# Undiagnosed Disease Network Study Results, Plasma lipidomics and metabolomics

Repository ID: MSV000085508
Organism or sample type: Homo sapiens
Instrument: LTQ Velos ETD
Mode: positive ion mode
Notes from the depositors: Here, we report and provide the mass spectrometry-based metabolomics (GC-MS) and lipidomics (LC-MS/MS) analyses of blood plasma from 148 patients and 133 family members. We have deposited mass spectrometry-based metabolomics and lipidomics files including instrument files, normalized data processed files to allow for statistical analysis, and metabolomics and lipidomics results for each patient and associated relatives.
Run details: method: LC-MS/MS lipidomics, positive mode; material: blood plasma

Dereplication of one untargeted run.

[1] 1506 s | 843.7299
184.0730 100 C5H15NO4P+
545.4814 2
549.5814 3
561.5657 4
577.5691 1
586.5722 2
587.5733 8 C40H75O2+
589.6408 1
599.6178 1
600.6234 3
601.7513 2
615.5963 5
783.9033 3
785.8640 1
801.8921 1
825.2158 6
825.9176 35
What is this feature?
Lipid: SM 44:1;O2 (C49H99N2O6P, [M+H]+).

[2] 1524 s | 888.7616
91.0538 4
93.0696 5 C7H9+
95.0850 21 C7H11+
97.1007 5 C7H13+
99.0801 4 C6H11O+
107.0851 6 C8H11+
109.1008 13 C8H13+
119.0850 4 C9H11+
121.1009 10 C9H13+
123.1165 10 C9H15+
133.1008 4 C10H13+
135.1165 11 C10H15+
137.1325 7 C10H17+
147.1167 17 C11H15+
149.1320 5 C11H17+
151.1477 5 C11H19+
161.1324 5 C12H17+
163.1478 7 C12H19+
165.1269 11 C11H17O+
184.0731 15 C9H12O4+•
239.2362 7 C16H31O+
243.2102 7 C18H27+
261.2203 9 C18H29O+
263.2359 9 C18H31O+
279.2313 30 C18H31O2+
313.2727 4
315.1911 7
575.5020 100 C37H67O4+
577.5191 9 C37H69O4+
589.4818 19 C37H65O5+
591.4967 46 C37H67O5+
601.5176 12 C39H69O4+
615.4968 59 C39H67O5+
869.6166 13
870.6220 8
888.7645 4 C55H102NO7+ (precursor)
Best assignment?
Ion formula probably C55H102NO7+.

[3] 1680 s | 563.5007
93.0694 6 C7H9+
95.0850 57 C7H11+
97.0643 1
97.1006 25 C7H13+
99.0802 2
107.0851 7 C8H11+
109.1008 39 C8H13+
111.0799 2
111.1164 12 C8H15+
121.1008 23 C9H13+
123.1164 20 C9H15+
125.0958 2
125.1320 4 C9H17+
127.1119 1
135.1165 24 C10H15+
137.1322 11 C10H17+
139.1113 2 C9H15O+
149.1320 12 C11H17+
151.1477 7 C11H19+
153.1269 3 C10H17O+
163.1478 4 C12H19+
165.1633 4 C12H21+
167.1422 1
177.1635 2 C13H21+
191.1783 1
207.2097 2
219.2096 1
221.2252 1
225.2208 10 C15H29O+
233.2254 4 C17H29+
237.2201 1
239.2364 5 C16H31O+
247.2413 6 C18H31+
251.2361 7 C17H31O+
265.2516 11 C18H33O+
563.5020 100 C36H67O4+ (precursor)
Annotation?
Composition C36H67O4+; not identified further.

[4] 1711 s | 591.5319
93.0694 7 C7H9+
95.0851 58 C7H11+
96.0883 2
97.0643 1
97.1007 32 C7H13+
99.0800 2
107.0851 8 C8H11+
109.1008 42 C8H13+
110.1040 1
111.0801 2 C7H11O+
111.1164 15 C8H15+
121.1009 25 C9H13+
123.1165 22 C9H15+
125.0957 2
125.1322 3 C9H17+
135.1165 25 C10H15+
136.1202 1
137.1322 11 C10H17+
139.1114 3 C9H15O+
149.1322 12 C11H17+
151.1478 7 C11H19+
153.1270 3 C10H17O+
163.1479 5 C12H19+
165.1634 5 C12H21+
177.1635 2
179.1790 2 C13H23+
191.1789 1
235.2417 2
239.2366 1
247.2415 10 C18H31+
251.2363 3 C17H31O+
253.2522 9 C17H33O+
265.2519 19 C18H33O+
266.2552 1
279.2673 2
591.5336 100 C38H71O4+ (precursor)
What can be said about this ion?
Composition C38H71O4+; not identified further.
